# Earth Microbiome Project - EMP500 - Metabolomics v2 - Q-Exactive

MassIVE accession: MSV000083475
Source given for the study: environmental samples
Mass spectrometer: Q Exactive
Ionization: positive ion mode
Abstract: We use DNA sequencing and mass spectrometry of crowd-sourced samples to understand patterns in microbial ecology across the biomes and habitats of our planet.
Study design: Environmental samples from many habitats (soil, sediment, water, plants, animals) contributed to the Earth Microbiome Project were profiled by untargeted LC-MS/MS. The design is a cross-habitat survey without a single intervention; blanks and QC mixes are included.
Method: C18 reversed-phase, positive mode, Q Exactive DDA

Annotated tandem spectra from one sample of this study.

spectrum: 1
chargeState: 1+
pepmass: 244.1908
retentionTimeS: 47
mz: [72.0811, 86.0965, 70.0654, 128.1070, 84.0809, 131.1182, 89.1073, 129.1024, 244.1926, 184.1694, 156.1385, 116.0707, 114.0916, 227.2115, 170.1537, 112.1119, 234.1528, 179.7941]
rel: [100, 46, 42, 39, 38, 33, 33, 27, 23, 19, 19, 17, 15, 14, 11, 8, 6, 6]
Ion formula C13H26NO3+; adduct and structure open.
Peaks:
- 244.1926 precursor
- 184.1694 C11H22NO+
- 170.1537 C10H20NO+
- 156.1385 C9H18NO+
- 128.1070 C7H14NO+
- 116.0707 C5H10NO2+
- 114.0916 C6H12NO+
- 112.1119 C7H14N+
- 86.0965 C5H12N+
- 84.0809 C5H10N+
- 72.0811 C4H10N+
- 70.0654 C4H8N+

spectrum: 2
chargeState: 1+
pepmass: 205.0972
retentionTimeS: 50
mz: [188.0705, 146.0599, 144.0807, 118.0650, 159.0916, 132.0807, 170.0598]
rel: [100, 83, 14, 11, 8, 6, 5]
Tryptophan, C11H12N2O2, [M+H]+, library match (level 2). SMILES NC(Cc1c[nH]c2ccccc12)C(=O)O Could also be O=C(O)CNCc1c[nH]c2ccccc12. Belongs to Organoheterocyclic compounds / Indoles and derivatives.
Peaks:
- 188.0705 C11H10NO2+
- 170.0598 C11H8NO+
- 159.0916 C10H11N2+
- 146.0599 C9H8NO+
- 144.0807 C10H10N+
- 132.0807 C9H10N+
- 118.0650 C8H8N+

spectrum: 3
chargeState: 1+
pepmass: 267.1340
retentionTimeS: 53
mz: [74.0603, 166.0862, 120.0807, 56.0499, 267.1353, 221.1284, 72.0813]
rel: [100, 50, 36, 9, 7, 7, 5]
Neutral formula C13H18N2O4 ([M+H]+); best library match H-Thr-Phe-OH, SMILES CC(O)C(N)C(=O)NC(Cc1ccccc1)C(=O)O. Compound class: Organic acids and derivatives / Carboxylic acids and derivatives.
Peaks:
- 267.1353 precursor
- 221.1284 C12H17N2O2+
- 166.0862 C9H12NO2+ from *NC(Cc1ccccc1)C(=O)O
- 120.0807 C8H10N+ phenylalanine immonium
- 74.0603 C3H8NO+
- 72.0813 C4H10N+
- 56.0499 C3H6N+

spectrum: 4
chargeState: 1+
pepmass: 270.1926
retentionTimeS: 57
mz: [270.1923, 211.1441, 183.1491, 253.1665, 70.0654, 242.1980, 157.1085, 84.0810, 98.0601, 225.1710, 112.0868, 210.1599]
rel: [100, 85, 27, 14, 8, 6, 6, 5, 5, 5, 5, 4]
Likely formula C12H23N5O2 ([M+H]+, ion C12H24N5O2+). Likely class: Carboxylic acids and derivatives.
Peaks:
- 270.1923 precursor
- 253.1665 C12H21N4O2+
- 242.1980 C11H24N5O+
- 225.1710 C11H21N4O+
- 211.1441 C11H19N2O2+
- 210.1599 C11H20N3O+
- 183.1491 C10H19N2O+
- 157.1085 C6H13N4O+
- 112.0868 C5H10N3+
- 98.0601 C5H8NO+
- 84.0810 C5H10N+
- 70.0654 C4H8N+
Chance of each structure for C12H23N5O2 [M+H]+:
- cyclo(L-Leu-Arg), CC(C)CC1NC(=O)C(CCCNC(=N)N)NC1=O, p=0.44
- CCC(C)C1NC(=O)C(CCCNC(=N)N)NC1=O (in silico), p=0.07
- not listed, p=0.49

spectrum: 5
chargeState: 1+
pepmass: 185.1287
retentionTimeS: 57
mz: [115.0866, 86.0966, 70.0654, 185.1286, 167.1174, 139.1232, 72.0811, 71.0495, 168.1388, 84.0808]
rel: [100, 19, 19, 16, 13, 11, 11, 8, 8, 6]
Ion formula C9H17N2O2+; adduct and structure open. Likely class: Carboxylic acids and derivatives.
Peaks:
- 185.1286 precursor
- 167.1174 C9H15N2O+
- 139.1232 C8H15N2+
- 115.0866 C5H11N2O+
- 86.0966 C5H12N+
- 84.0808 C5H10N+
- 72.0811 C4H10N+
- 71.0495 C4H7O+
- 70.0654 C4H8N+

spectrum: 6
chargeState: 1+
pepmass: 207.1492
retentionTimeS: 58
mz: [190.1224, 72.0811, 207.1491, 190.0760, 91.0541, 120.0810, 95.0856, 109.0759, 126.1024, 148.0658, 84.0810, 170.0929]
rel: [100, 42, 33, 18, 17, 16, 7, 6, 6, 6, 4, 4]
Likely formula C12H18N2O ([M+H]+, ion C12H19N2O+). Likely class: Benzene and substituted derivatives.
Peaks:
- 207.1491 precursor
- 190.1224 C12H16NO+
- 120.0810 C8H10N+
- 109.0759 C6H9N2+
- 95.0856 C7H11+
- 91.0541 C7H7+
- 84.0810 C5H10N+
- 72.0811 C4H10N+
Chance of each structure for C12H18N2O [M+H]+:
- N-(4-aminobutyl)-2-phenylacetamide, NCCCCNC(=O)Cc1ccccc1 (in silico), p=0.22
- not listed, p=0.78

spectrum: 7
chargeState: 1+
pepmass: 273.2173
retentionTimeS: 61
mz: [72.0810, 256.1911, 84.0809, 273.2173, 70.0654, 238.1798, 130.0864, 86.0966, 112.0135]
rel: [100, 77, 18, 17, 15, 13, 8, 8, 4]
Likely formula C14H28N2O3 ([M+H]+, ion C14H29N2O3+).
Peaks:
- 273.2173 precursor
- 256.1911 C14H26NO3+
- 238.1798 C14H24NO2+
- 130.0864 C6H12NO2+
- 86.0966 C5H12N+
- 84.0809 C5H10N+
- 72.0810 C4H10N+
- 70.0654 C4H8N+
Chance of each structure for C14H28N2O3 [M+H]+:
- NCCCCNC(=O)CCCCCCCCC(=O)O (in silico), p=0.18
- not listed, p=0.82

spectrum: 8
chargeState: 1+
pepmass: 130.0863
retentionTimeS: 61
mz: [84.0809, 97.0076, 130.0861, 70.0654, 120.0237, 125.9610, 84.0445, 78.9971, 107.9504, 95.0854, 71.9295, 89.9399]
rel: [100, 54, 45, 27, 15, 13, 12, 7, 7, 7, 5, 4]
Ion formula C6H12NO2+; adduct and structure open.
Peaks:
- 130.0861 precursor
- 84.0809 C5H10N+
- 84.0445 C4H6NO+
- 70.0654 C4H8N+
Chance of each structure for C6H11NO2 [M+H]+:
- Pipecolic acid, O=C(O)C1CCCCN1, p=0.24
- 2-iminohexanoic acid, CCCCC(=N)C(=O)O, p=0.04
- 2-imino-3-methylpentanoic acid, CCC(C)C(=N)C(=O)O, p=0.03
- not listed, p=0.69

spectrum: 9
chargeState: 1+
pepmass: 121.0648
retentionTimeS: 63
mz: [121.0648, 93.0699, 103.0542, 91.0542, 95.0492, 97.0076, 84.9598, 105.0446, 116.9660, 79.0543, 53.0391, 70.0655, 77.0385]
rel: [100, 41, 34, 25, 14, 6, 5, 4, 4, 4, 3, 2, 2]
Ion formula C8H9O+; adduct and structure open.
Peaks:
- 121.0648 precursor
- 103.0542 C8H7+
- 95.0492 C6H7O+
- 93.0699 C7H9+
- 91.0542 C7H7+
- 79.0543 C6H7+
- 77.0385 C6H5+
- 53.0391 C4H5+

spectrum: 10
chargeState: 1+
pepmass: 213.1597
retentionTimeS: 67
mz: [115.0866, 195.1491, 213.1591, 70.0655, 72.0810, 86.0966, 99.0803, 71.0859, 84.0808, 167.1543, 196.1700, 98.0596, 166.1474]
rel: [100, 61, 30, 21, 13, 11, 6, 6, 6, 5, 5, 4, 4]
Ion formula C11H21N2O2+; adduct and structure open. Likely class: Carboxylic acids and derivatives.
Peaks:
- 213.1591 precursor
- 195.1491 C11H19N2O+
- 167.1543 C10H19N2+
- 115.0866 C5H11N2O+
- 99.0803 C6H11O+
- 98.0596 C5H8NO+
- 86.0966 C5H12N+
- 84.0808 C5H10N+
- 72.0810 C4H10N+
- 71.0859 C5H11+
- 70.0655 C4H8N+

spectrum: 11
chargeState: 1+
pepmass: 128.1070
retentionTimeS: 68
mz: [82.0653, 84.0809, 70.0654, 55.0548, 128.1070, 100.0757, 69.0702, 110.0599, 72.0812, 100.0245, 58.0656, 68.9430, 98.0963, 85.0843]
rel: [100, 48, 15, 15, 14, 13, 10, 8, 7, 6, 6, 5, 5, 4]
Ion formula C7H14NO+; adduct and structure open.
Peaks:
- 128.1070 precursor
- 100.0757 C5H10NO+
- 98.0963 C6H12N+
- 84.0809 C5H10N+
- 82.0653 C5H8N+
- 72.0812 C4H10N+
- 70.0654 C4H8N+
- 69.0702 C5H9+
- 58.0656 C3H8N+
- 55.0548 C4H7+

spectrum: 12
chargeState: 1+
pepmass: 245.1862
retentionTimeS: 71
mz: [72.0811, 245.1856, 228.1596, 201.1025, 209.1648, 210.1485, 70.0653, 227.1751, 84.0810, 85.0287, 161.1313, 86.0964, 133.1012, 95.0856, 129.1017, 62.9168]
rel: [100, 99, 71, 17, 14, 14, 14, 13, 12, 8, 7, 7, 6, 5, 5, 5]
Ion formula C12H25N2O3+; adduct and structure open.
Peaks:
- 245.1856 precursor
- 228.1596 C12H22NO3+
- 227.1751 C12H23N2O2+
- 210.1485 C12H20NO2+
- 209.1648 C12H21N2O+
- 133.1012 C10H13+
- 129.1017 C6H13N2O+
- 95.0856 C7H11+
- 86.0964 C5H12N+
- 85.0287 C4H5O2+
- 84.0810 C5H10N+
- 72.0811 C4H10N+
- 70.0653 C4H8N+

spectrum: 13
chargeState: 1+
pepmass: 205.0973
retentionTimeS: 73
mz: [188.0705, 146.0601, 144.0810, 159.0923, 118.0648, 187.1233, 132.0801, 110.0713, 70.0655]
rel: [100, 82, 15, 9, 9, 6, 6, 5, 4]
Level 2: Tryptophan | C11H12N2O2 | [M+H]+ | NC(Cc1c[nH]c2ccccc12)C(=O)O Alternative with the same formula: O=C(O)CNCc1c[nH]c2ccccc12.
Peaks:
- 188.0705 C11H10NO2+
- 159.0923 C10H11N2+
- 146.0601 C9H8NO+
- 144.0810 C10H10N+
- 132.0801 C9H10N+
- 118.0648 C8H8N+

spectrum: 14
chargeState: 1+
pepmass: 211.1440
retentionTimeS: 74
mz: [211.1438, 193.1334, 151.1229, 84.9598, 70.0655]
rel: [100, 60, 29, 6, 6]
Likely formula C11H18N2O2 ([M+H]+, ion C11H19N2O2+).
Peaks:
- 211.1438 precursor
- 193.1334 C11H17N2O+
- 151.1229 C9H15N2+
- 70.0655 C4H8N+

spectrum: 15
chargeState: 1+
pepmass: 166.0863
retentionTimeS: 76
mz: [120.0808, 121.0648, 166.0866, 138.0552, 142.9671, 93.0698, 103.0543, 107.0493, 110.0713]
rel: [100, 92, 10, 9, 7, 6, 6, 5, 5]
Likely formula C9H11NO2 ([M+H]+, ion C9H12NO2+).
Peaks:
- 166.0866 precursor
- 138.0552 C7H8NO2+
- 121.0648 C8H9O+
- 120.0808 C8H10N+
- 107.0493 C7H7O+
- 103.0543 C8H7+
- 93.0698 C7H9+

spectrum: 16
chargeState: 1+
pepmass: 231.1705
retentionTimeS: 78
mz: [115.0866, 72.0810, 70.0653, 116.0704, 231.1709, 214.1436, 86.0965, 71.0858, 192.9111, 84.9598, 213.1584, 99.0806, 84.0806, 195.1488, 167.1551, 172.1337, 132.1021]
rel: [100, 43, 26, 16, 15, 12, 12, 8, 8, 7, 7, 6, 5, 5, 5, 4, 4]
Likely formula C11H22N2O3 ([M+H]+, ion C11H23N2O3+).
Peaks:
- 231.1709 precursor
- 214.1436 C11H20NO3+
- 195.1488 C11H19N2O+
- 172.1337 C9H18NO2+
- 167.1551 C10H19N2+
- 132.1021 C6H14NO2+
- 116.0704 C5H10NO2+
- 115.0866 C5H11N2O+
- 99.0806 C6H11O+
- 86.0965 C5H12N+
- 84.0806 C5H10N+
- 72.0810 C4H10N+
- 71.0858 C5H11+
- 70.0653 C4H8N+
Chance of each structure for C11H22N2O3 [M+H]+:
- Ornithine-C6:0, CCCCCC(=O)NC(CCCN)C(=O)O, p=0.16
- CC(C)CCC(=O)NC(CCCN)C(=O)O (in silico), p=0.11
- not listed, p=0.73

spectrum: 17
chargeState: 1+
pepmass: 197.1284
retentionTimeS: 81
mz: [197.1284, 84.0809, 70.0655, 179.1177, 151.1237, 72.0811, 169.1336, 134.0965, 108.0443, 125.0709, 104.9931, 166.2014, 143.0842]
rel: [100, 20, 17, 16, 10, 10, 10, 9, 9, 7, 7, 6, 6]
Ion formula C10H17N2O2+; adduct and structure open.
Peaks:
- 197.1284 precursor
- 179.1177 C10H15N2O+
- 169.1336 C9H17N2O+
- 151.1237 C9H15N2+
- 134.0965 C9H12N+
- 125.0709 C6H9N2O+
- 108.0443 C6H6NO+
- 84.0809 C5H10N+
- 72.0811 C4H10N+
- 70.0655 C4H8N+

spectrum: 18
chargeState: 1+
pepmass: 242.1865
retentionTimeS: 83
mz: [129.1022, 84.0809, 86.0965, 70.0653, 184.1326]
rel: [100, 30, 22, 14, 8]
Ion formula C12H24N3O2+; adduct and structure open. Likely class: Carboxylic acids and derivatives.
Peaks:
- 184.1326 C10H18NO2+
- 129.1022 C6H13N2O+
- 86.0965 C5H12N+
- 84.0809 C5H10N+
- 70.0653 C4H8N+
Chance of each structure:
- isoleucyl-lysine, CCC(C)C(N)C(=O)NC(CCCCN)C(=O)O as [M+H-H2O]+, p=0.06
- 3-(4-aminobutyl)-6-(2-methylpropyl)piperazine-2,5-dione, CC(C)CC1NC(=O)C(CCCCN)NC1=O as [M+H]+, p=0.06
- not listed, p=0.88

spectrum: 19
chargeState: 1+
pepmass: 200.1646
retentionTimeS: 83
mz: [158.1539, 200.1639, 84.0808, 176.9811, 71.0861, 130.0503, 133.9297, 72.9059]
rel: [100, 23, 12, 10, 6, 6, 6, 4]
Ion formula C11H22NO2+; adduct and structure open.
Peaks:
- 200.1639 precursor
- 158.1539 C9H20NO+
- 84.0808 C5H10N+
- 71.0861 C5H11+

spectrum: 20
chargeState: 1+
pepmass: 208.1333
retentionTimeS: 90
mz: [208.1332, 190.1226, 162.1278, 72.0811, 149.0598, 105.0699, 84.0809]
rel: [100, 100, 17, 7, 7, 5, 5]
Ion formula C12H18NO2+; adduct and structure open.
Peaks:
- 208.1332 precursor
- 190.1226 C12H16NO+
- 162.1278 C11H16N+
- 149.0598 C9H9O2+
- 105.0699 C8H9+
- 84.0809 C5H10N+
- 72.0811 C4H10N+
